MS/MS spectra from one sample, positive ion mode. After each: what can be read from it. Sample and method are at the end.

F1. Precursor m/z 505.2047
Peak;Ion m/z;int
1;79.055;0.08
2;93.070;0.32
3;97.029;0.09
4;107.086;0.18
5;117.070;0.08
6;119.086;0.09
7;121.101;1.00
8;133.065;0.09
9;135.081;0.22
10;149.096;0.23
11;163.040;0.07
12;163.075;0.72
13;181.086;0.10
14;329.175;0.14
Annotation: Ion formula C26H33O10+; adduct and structure open. Confidence 0.96. Elutes at 5.0 min.
Peaks: 329.175 C20H25O4+; 181.086 C10H13O3+; 163.075 C10H11O2+; 163.040 C9H7O3+; 149.096 C10H13O+; 135.081 C9H11O+; 133.065 C9H9O+; 121.101 C9H13+; 119.086 C9H11+; 117.070 C9H9+; 107.086 C8H11+; 97.029 C5H5O2+; 93.070 C7H9+; 79.055 C6H7+

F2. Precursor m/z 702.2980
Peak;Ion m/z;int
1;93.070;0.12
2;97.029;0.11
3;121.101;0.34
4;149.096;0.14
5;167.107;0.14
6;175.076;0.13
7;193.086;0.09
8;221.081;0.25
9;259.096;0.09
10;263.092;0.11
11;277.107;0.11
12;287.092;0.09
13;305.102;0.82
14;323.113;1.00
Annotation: Ion C32H48NO16+, likely [M+NH4]+ of C32H44O16; structure open. Confidence 0.97. Elutes at 5.0 min.
Peaks: 323.113 C16H19O7+; 305.102 C16H17O6+; 287.092 C16H15O5+; 277.107 C15H17O5+; 263.092 C14H15O5+; 259.096 C15H15O4+; 221.081 C12H13O4+; 193.086 C11H13O3+; 175.076 C11H11O2+; 167.107 C10H15O2+; 149.096 C10H13O+; 121.101 C9H13+; 97.029 C5H5O2+; 93.070 C7H9+

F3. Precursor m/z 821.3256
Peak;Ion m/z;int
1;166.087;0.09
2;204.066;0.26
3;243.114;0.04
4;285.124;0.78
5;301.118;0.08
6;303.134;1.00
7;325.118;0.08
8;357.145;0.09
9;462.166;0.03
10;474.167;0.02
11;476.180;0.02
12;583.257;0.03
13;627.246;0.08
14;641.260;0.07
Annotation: Ion C41H49N4O14+, likely [M+H]+ of C41H48N4O14; structure open. Likely class: Tetrapyrroles and derivatives. Confidence 0.98. Elutes at 5.1 min.
Ranked candidates: COC(=O)C1C(=O)c2c([nH]c(Cc3[nH]c(C=O)c(C)c3CCOC3OC(CO)C(O)C(O)C3O)c2C)C1c1[nH]c(C=C2NC(=O)C(C3CO3)=C2C)c(C)c1CCC(=O)O as [M+H]+ (in silico) (10%); Ep-PxB-2, COC(=O)C1C(=O)c2c([nH]c(Cc3[nH]c(C=O)c(C)c3CCOC3OC(CO)C(O)C(O)C3O)c2C)C1c1[nH]c(C=C2NC(=O)C(C(O)CO)=C2C)c(C)c1CCC(=O)O as [M+H-H2O]+ (4%); COC(=O)C1C(=O)c2c([nH]c(Cc3[nH]c(C=O)c(C)c3CCOC3OC(CO)C=C(O)C3O)c2C)C1c1[nH]c(C=C2NC(=O)C(C(O)CO)=C2C)c(C)c1CCC(=O)O as [M+H]+ (in silico) (3%); other (83%)
Peaks: 357.145 C19H21N2O5+; 325.118 C18H17N2O4+; 303.134 C16H19N2O4+; 301.118 C16H17N2O4+; 285.124 C16H17N2O3+; 204.066 C11H10NO3+; 166.087 C9H12NO2+

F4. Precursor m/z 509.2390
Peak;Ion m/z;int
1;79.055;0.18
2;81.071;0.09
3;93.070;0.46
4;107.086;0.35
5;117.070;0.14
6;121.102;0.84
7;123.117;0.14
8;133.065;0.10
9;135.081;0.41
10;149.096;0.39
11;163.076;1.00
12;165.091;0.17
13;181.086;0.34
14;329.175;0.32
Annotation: Ion formula C26H37O10+; adduct and structure open. Confidence 0.99. Elutes at 5.2 min.
Peaks: 329.175 C20H25O4+; 181.086 C10H13O3+; 165.091 C10H13O2+; 163.076 C10H11O2+; 149.096 C10H13O+; 135.081 C9H11O+; 133.065 C9H9O+; 123.117 C9H15+; 121.102 C9H13+; 117.070 C9H9+; 107.086 C8H11+; 93.070 C7H9+; 81.071 C6H9+; 79.055 C6H7+

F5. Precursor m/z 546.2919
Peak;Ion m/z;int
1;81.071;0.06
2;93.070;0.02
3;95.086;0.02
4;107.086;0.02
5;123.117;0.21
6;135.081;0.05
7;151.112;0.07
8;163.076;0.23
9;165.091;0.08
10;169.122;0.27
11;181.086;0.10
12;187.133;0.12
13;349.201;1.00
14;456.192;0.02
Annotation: Ion C26H44NO11+, likely [M+NH4]+ of C26H40O11; structure open. Likely class: Prenol lipids. Confidence 0.99. Elutes at 5.3 min.
Peaks: 349.201 C20H29O5+; 187.133 C10H19O3+; 181.086 C10H13O3+; 169.122 C10H17O2+; 165.091 C10H13O2+; 163.076 C10H11O2+; 151.112 C10H15O+; 135.081 C9H11O+; 123.117 C9H15+; 81.071 C6H9+

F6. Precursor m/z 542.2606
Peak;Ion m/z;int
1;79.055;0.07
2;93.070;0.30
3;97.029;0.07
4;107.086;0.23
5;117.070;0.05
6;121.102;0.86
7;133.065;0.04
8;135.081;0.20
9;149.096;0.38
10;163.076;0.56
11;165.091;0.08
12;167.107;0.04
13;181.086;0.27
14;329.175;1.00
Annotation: Ion C26H40NO11+, likely [M+NH4]+ of C26H36O11; structure open. Likely class: Prenol lipids. Confidence 0.99. Elutes at 5.4 min.
Peaks: 329.175 C20H25O4+; 181.086 C10H13O3+; 167.107 C10H15O2+; 165.091 C10H13O2+; 163.076 C10H11O2+; 149.096 C10H13O+; 135.081 C9H11O+; 133.065 C9H9O+; 121.102 C9H13+; 117.070 C9H9+; 107.086 C8H11+; 97.029 C5H5O2+; 93.070 C7H9+; 79.055 C6H7+

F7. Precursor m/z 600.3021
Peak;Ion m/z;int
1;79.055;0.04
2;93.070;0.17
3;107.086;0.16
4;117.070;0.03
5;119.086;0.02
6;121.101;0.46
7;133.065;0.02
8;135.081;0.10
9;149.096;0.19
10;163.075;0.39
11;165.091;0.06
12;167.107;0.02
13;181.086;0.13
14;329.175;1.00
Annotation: Ion C29H46NO12+, likely [M+NH4]+ of C29H42O12; structure open. Likely class: Prenol lipids. Confidence 0.99. Elutes at 5.5 min.
Peaks: 329.175 C20H25O4+; 181.086 C10H13O3+; 165.091 C10H13O2+; 163.075 C10H11O2+; 149.096 C10H13O+; 135.081 C9H11O+; 121.101 C9H13+; 107.086 C8H11+; 93.070 C7H9+; 79.055 C6H7+

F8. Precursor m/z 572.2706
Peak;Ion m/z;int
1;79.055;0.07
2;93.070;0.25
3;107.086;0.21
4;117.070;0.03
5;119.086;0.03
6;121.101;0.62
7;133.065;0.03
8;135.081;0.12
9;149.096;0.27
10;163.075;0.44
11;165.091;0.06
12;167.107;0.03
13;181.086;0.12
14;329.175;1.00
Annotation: Ion C27H42NO12+, likely [M+NH4]+ of C27H38O12; structure open. Likely class: Prenol lipids. Confidence 0.98. Elutes at 5.5 min.
Peaks: 329.175 C20H25O4+; 181.086 C10H13O3+; 165.091 C10H13O2+; 163.075 C10H11O2+; 149.096 C10H13O+; 135.081 C9H11O+; 121.101 C9H13+; 107.086 C8H11+; 93.070 C7H9+; 79.055 C6H7+

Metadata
Organism or sample type: Penstemon hirsutus
MS platform: Orbitrap Fusion
Study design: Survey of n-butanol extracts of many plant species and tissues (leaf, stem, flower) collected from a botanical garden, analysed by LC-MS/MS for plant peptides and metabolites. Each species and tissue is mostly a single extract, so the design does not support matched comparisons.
Setting: botanical garden, adult live plants
Material: flower
Project: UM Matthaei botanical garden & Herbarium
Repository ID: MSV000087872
